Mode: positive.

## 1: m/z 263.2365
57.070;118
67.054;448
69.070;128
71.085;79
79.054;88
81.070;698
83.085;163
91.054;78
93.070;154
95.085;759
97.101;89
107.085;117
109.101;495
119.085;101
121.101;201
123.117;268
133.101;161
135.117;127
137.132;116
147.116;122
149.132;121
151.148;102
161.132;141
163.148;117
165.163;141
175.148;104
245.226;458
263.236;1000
Ion formula C18H31O+; adduct and structure open. Likely class: Fatty Acyls. RT 6.0 min.
Peak assignments: m/z 57.070 C4H9+; m/z 67.054 C5H7+; m/z 69.070 C5H9+; m/z 71.085 C5H11+; m/z 79.054 C6H7+; m/z 81.070 C6H9+; m/z 83.085 C6H11+; m/z 91.054 C7H7+; m/z 93.070 C7H9+; m/z 95.085 C7H11+; m/z 97.101 C7H13+; m/z 107.085 C8H11+; m/z 109.101 C8H13+; m/z 119.085 C9H11+; m/z 123.117 C9H15+; m/z 133.101 C10H13+; m/z 135.117 C10H15+; m/z 137.132 C10H17+; m/z 147.116 C11H15+; m/z 149.132 C11H17+; m/z 151.148 C11H19+; m/z 161.132 C12H17+; m/z 163.148 C12H19+; m/z 165.163 C12H21+ loss of C6H10O; m/z 175.148 C13H19+ loss of C5H12O; m/z 245.226 C18H29+ loss of H2O; m/z 263.236 C18H31O+ precursor

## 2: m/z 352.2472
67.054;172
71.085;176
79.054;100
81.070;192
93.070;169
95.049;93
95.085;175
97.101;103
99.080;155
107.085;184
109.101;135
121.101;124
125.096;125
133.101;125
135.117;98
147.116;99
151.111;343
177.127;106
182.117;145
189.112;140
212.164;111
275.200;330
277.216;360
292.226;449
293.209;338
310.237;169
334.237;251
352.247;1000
Ion formula C20H34NO4+; adduct and structure open. RT 6.1 min.
Peak assignments: m/z 67.054 C5H7+; m/z 71.085 C5H11+; m/z 79.054 C6H7+; m/z 81.070 C6H9+; m/z 93.070 C7H9+; m/z 95.049 C6H7O+; m/z 95.085 C7H11+; m/z 97.101 C7H13+; m/z 99.080 C6H11O+; m/z 107.085 C8H11+; m/z 109.101 C8H13+; m/z 125.096 C8H13O+; m/z 133.101 C10H13+; m/z 135.117 C10H15+; m/z 147.116 C11H15+; m/z 151.111 C10H15O+; m/z 177.127 C12H17O+; m/z 182.117 C10H16NO2+; m/z 189.112 C9H17O4+; m/z 212.164 C12H22NO2+; m/z 275.200 C18H27O2+ loss of C2H7NO2; m/z 277.216 C18H29O2+ loss of C2H5NO2; m/z 292.226 C18H30NO2+ loss of C2H4O2; m/z 310.237 C18H32NO3+ loss of C2H2O; m/z 334.237 C20H32NO3+ loss of H2O; m/z 352.247 C20H34NO4+ precursor

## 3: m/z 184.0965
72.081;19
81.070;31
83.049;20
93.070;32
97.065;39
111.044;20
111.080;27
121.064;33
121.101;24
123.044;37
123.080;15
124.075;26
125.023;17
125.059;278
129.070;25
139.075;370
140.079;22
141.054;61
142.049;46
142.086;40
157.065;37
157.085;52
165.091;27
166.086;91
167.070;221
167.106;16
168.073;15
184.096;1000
Ion formula C9H14NO3+; adduct and structure open. RT 6.1 min.
Peak assignments: m/z 72.081 C4H10N+; m/z 81.070 C6H9+; m/z 83.049 C5H7O+; m/z 93.070 C7H9+ loss of C2H5NO3; m/z 97.065 C6H9O+ loss of C3H5NO2; m/z 111.044 C6H7O2+ loss of C3H7NO; m/z 111.080 C7H11O+ loss of C2H3NO2; m/z 121.064 C8H9O+ loss of CH5NO2; m/z 123.044 C7H7O2+ loss of C2H7NO; m/z 124.075 C7H10NO+ loss of C2H4O2; m/z 125.023 C6H5O3+ loss of C3H9N; m/z 125.059 C7H9O2+ loss of C2H5NO; m/z 139.075 C8H11O2+ loss of CH3NO; m/z 141.054 C7H9O3+ loss of C2H5N; m/z 142.049 C6H8NO3+ loss of C3H6; m/z 142.086 C7H12NO2+ loss of C2H2O; m/z 157.085 C8H13O3+ loss of HCN; m/z 166.086 C9H12NO2+ loss of H2O; m/z 167.070 C9H11O3+ loss of NH3; m/z 184.096 C9H14NO3+ precursor

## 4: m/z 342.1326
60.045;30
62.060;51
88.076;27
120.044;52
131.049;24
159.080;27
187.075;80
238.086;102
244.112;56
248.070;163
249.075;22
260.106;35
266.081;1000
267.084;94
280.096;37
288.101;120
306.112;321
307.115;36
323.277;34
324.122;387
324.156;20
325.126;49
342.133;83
Ion formula C19H20NO5+; adduct and structure open. RT 6.1 min.
Peak assignments: m/z 62.060 C2H8NO+; m/z 120.044 C7H6NO+; m/z 187.075 C12H11O2+; m/z 238.086 C15H12NO2+; m/z 244.112 C18H14N+ loss of CH6O5; m/z 248.070 C16H10NO2+ loss of C3H10O3; m/z 266.081 C16H12NO3+ loss of C3H8O2; m/z 288.101 C19H14NO2+ loss of 3 H2O; m/z 306.112 C19H16NO3+ loss of 2 H2O; m/z 324.122 C19H18NO4+ loss of H2O; m/z 342.133 C19H20NO5+ precursor

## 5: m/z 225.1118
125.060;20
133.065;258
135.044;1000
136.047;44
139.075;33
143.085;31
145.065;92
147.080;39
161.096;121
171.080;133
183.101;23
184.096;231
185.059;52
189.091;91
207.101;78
Likely formula C12H16O4 ([M+H]+, ion C12H17O4+). RT 6.1 min.
Peak assignments: m/z 133.065 C9H9O+ loss of C3H8O3; m/z 135.044 C8H7O2+ loss of C4H10O2; m/z 145.065 C10H9O+ loss of C2H8O3; m/z 161.096 C11H13O+ loss of CH2O2 + H2O; m/z 171.080 C12H11O+ loss of 3 H2O; m/z 189.091 C12H13O2+ loss of 2 H2O; m/z 207.101 C12H15O3+ loss of H2O
Candidates for C12H16O4 [M+H]+, with the chance of each: 0.31 1-(1,3-Dihydro-4-hydroxy-1-isobenzofuran, CC(O)C(O)CC1OCc2c(O)cccc21; 0.12 Vaccinol L, CC(O)C(O)CCc1cccc(O)c1C=O; 0.06 Xylarinol B, CC(O)C1CC(O)c2cccc(O)c2CO1; 0.51 something else

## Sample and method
Source: Alternaria
MS platform: Q Exactive
Sample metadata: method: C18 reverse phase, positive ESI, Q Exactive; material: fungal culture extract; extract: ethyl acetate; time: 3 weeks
Dataset: Chemical and Genetic Fungal Diversity
MassIVE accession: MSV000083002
